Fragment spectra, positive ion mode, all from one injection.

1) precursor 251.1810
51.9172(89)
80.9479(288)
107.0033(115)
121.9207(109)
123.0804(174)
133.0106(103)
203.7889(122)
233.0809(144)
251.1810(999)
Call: Unassigned. RT = 4.2 min

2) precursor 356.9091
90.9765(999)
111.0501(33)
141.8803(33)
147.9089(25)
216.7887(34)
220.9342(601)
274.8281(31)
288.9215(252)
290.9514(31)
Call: No confident match or formula. RT = 4.2 min

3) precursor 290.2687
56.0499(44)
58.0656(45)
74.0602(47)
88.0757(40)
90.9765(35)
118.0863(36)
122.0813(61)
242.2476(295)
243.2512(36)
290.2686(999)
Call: The ion is C16H36NO3+. Class: Organonitrogen compounds. (p = 0.99). RT = 4.3 min.
Fragment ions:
290.2686 precursor
242.2476 C15H32NO+ loss of CH4O2
122.0813 C4H12NO3+
118.0863 C5H12NO2+
88.0757 C4H10NO+
74.0602 C3H8NO+
58.0656 C3H8N+
56.0499 C3H6N+

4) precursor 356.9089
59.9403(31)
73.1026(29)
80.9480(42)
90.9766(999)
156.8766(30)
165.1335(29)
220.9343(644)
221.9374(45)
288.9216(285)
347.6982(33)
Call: No annotation. RT = 4.4 min

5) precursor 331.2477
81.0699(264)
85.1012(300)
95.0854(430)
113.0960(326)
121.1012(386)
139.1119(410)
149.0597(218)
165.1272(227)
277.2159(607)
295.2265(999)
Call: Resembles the [M+H]+ spectrum of FA 18:1;O2 (m/z 315.2530); the precursor differs by +O. Ion C18H35O5+, neutral C18H34O5. Probably an extra oxygen (hydroxylated or oxidized form); the site is not known. Treat the relationship as a lead only. RT = 4.4 min.
Fragment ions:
295.2265 C18H31O3+ loss of 2 H2O
277.2159 C18H29O2+ loss of 3 H2O
165.1272 C11H17O+
149.0597 C9H9O2+
139.1119 C9H15O+
121.1012 C9H13+
113.0960 C7H13O+
95.0854 C7H11+
85.1012 C6H13+
81.0699 C6H9+

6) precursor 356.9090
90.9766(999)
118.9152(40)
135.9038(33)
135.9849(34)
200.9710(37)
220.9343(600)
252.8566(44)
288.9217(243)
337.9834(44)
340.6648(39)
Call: No confident match or formula. RT = 4.6 min

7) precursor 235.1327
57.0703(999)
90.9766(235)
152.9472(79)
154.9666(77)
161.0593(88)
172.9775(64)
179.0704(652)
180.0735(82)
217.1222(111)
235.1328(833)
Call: C14H19O3+; most likely C14H18O3 as [M+H]+. No structure assigned. (p = 0.95). RT = 4.6 min.
Fragment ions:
235.1328 precursor
217.1222 C14H17O2+ loss of H2O
179.0704 C10H11O3+ loss of C4H8
161.0593 C10H9O2+ loss of C4H10O
57.0703 C4H9+
Candidates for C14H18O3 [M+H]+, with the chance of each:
7-tert-butyl-5,8-dihydroxy-3,4-dihydro-2H-naphthalen-1-one, CC(C)(C)c1cc(O)c2c(c1O)C(=O)CCC2, p=9%
1-(3-acetyl-5-tert-butyl-2-hydroxyphenyl)ethanone, CC(=O)c1cc(C(C)(C)C)cc(C(C)=O)c1O, p=4%
CC(C)(C)c1cc(C(=O)O)c(O)c2c1CCC2, p=4%
not listed, p=83%

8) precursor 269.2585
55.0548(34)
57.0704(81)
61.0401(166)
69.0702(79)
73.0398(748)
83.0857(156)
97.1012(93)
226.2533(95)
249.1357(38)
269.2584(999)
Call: C16H33N2O+; most likely C16H32N2O as [M+H]+. No structure assigned. (p = 0.82). RT = 4.7 min.
Fragment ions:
269.2584 precursor
226.2533 C15H32N+ loss of HNCO
97.1012 C7H13+
83.0857 C6H11+
73.0398 C2H5N2O+
69.0702 C5H9+
57.0704 C4H9+
55.0548 C4H7+

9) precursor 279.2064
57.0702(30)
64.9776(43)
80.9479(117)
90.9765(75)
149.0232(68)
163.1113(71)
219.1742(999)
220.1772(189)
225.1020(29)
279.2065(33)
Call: C16H27N2O2+; most likely C16H26N2O2 as [M+H]+. No structure assigned. Class: Benzene and substituted derivatives. (p = 0.99). RT = 5.2 min.
Fragment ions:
279.2065 precursor
219.1742 C15H23O+ loss of CH4N2O
163.1113 C11H15O+
Candidates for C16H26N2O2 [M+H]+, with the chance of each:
(3,5-ditert-butyl-4-hydroxyphenyl)methylurea, CC(C)(C)c1cc(CNC(N)=O)cc(C(C)(C)C)c1O, p=30%
CN(Cc1cc(C(C)(C)C)c(O)c(C(C)(C)C)c1)N=O (in silico), p=9%
not listed, p=61%

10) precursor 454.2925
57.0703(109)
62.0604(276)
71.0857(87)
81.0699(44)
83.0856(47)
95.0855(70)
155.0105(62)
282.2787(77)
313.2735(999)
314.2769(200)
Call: [M+H]+ of LPE 16:0, C21H44NO7P (rule-based lipid annotation). RT = 5.2 min.
Fragment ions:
313.2735 C19H37O3+
282.2787 C18H36NO+
155.0105 C3H8O5P+
95.0855 C7H11+
83.0856 C6H11+
81.0699 C6H9+
71.0857 C5H11+
62.0604 C2H8NO+
57.0703 C4H9+

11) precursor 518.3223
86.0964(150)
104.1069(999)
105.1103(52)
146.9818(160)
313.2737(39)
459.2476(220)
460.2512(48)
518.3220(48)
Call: Lipid LPC 16:0 (C24H50NO7P, [M+Na]+), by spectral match. Compound class: lysophosphatidylcholine. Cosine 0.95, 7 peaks. RT = 5.3 min.
Fragment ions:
518.3220 precursor
459.2476 C21H41NaO7P+ loss of C3H9N
313.2737 C19H37O3+
146.9818 C2H5NaO4P+
104.1069 C5H14NO+
86.0964 C5H12N+

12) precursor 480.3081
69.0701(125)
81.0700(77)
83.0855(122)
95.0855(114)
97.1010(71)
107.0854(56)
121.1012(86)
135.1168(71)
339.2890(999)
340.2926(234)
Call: Fragments are those of a lysophosphatidylethanolamine. Mass fits LPE 18:1, C23H46NO7P, as [M+H]+. The chain is known only by its carbons and double bonds. RT = 5.3 min.
Fragment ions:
339.2890 C21H39O3+
135.1168 C10H15+
121.1012 C9H13+
107.0854 C8H11+
97.1010 C7H13+
95.0855 C7H11+
83.0855 C6H11+
81.0700 C6H9+
69.0701 C5H9+

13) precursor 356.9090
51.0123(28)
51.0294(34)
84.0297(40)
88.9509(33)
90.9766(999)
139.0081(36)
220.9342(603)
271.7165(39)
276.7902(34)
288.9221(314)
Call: No annotation. RT = 5.3 min

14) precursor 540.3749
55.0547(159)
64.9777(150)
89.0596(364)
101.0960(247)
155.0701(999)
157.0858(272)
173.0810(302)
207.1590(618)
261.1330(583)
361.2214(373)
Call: C26H54NO10+; most likely C26H50O10 as [M+NH4]+. No structure assigned. (p = 0.99). RT = 5.3 min.
Fragment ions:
261.1330 C12H21O6+
207.1590 C10H23O4+
173.0810 C8H13O4+
157.0858 C8H13O3+
155.0701 C8H11O3+
101.0960 C6H13O+
89.0596 C4H9O2+
55.0547 C4H7+
Candidates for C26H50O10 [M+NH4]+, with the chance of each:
bis[2-[2-(2-butoxyethoxy)ethoxy]ethyl] hexanedioate, CCCCOCCOCCOCCOC(=O)CCCCC(=O)OCCOCCOCCOCCCC, p=47%
not listed, p=53%

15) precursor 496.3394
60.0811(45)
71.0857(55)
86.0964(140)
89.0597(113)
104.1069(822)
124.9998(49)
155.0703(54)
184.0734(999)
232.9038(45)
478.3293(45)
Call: LPC 16:0, C24H50NO7P, [M+H]+; lysophosphatidylcholine by its class-specific fragments. RT = 5.4 min.
Fragment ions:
478.3293 C24H49NO6P+ loss of H2O
184.0734 C5H15NO4P+
155.0703 C8H11O3+
124.9998 C2H6O4P+
104.1069 C5H14NO+
86.0964 C5H12N+
71.0857 C5H11+
60.0811 C3H10N+

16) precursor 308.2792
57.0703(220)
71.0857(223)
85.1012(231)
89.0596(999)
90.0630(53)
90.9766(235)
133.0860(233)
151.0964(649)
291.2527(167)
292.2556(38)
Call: C16H38NO4+; most likely C16H34O4 as [M+NH4]+. No structure assigned. Class: Organooxygen compounds. (p = 0.98). RT = 5.4 min.
Fragment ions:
291.2527 C16H35O4+ loss of NH3
151.0964 C6H15O4+
85.1012 C6H13+
71.0857 C5H11+
57.0703 C4H9+
Candidates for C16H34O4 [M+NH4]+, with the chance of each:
2-[2-(2-decoxyethoxy)ethoxy]ethanol, CCCCCCCCCCOCCOCCOCCO, p=49%
2-[2-[2-(8-methylnonoxy)ethoxy]ethoxy]ethanol, CC(C)CCCCCCCOCCOCCOCCO, p=14%
2-[2-[2-(3-methylnonoxy)ethoxy]ethoxy]ethanol, CCCCCCC(C)CCOCCOCCOCCO, p=6%
2-[2-[2-(7-methylnonoxy)ethoxy]ethoxy]ethanol, CCC(C)CCCCCCOCCOCCOCCO, p=4%
not listed, p=27%

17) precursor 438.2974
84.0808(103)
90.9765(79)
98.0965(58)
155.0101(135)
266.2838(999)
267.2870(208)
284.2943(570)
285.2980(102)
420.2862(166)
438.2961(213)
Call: Tentative: LPE O-16:1 (C21H44NO6P, [M+H]+). (ether lysophosphatidylethanolamine). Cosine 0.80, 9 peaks. RT = 5.4 min.
Fragment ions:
438.2961 precursor
420.2862 C21H43NO5P+ loss of H2O
284.2943 C18H38NO+
266.2838 C18H36N+
155.0101 C3H8O5P+
98.0965 C6H12N+
84.0808 C5H10N+

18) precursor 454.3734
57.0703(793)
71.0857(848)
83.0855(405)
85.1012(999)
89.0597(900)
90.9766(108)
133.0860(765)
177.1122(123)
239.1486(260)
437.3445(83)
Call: C23H52NO7+; most likely C23H48O7 as [M+NH4]+. No structure assigned. Class: Organooxygen compounds. (p = 0.99). RT = 5.4 min.
Fragment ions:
239.1486 C10H23O6+
177.1122 C8H17O4+
133.0860 C6H13O3+
89.0597 C4H9O2+
85.1012 C6H13+
83.0855 C6H11+
71.0857 C5H11+
57.0703 C4H9+
Candidates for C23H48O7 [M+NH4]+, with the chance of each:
CCCCCCCCCCOCC(C)OCCOCCOCCOCCOCCO (in silico), p=17%
not listed, p=83%

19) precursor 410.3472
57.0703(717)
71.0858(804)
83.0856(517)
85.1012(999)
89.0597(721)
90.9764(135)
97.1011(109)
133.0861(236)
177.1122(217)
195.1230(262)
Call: C21H48NO6+; most likely C21H44O6 as [M+NH4]+. No structure assigned. Class: Organooxygen compounds. (p = 0.98). RT = 5.5 min.
Fragment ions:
195.1230 C8H19O5+
97.1011 C7H13+
85.1012 C6H13+
83.0856 C6H11+
71.0858 C5H11+
57.0703 C4H9+
Candidates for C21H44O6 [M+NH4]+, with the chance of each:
CCCCCCCCCCOCC(C)OCCOCCOCCOCCO (in silico), p=9%
CCCCCCCCCCOCCCOCCOCCOCCOCCO (in silico), p=5%
not listed, p=86%

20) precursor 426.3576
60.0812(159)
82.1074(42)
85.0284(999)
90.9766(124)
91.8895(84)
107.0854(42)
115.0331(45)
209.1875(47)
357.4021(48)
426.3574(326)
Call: The ion is C25H48NO4+. Class: Fatty Acyls. (p = 1.00). RT = 5.5 min.
Fragment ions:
426.3574 precursor
107.0854 C8H11+
85.0284 C4H5O2+
60.0812 C3H10N+

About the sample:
Species: Mus sp.
MS platform: Q Exactive
This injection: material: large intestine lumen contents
Data set: Mice GI lumen contents
Tags: Metabolomics, Mice, Mice GI contents
Repository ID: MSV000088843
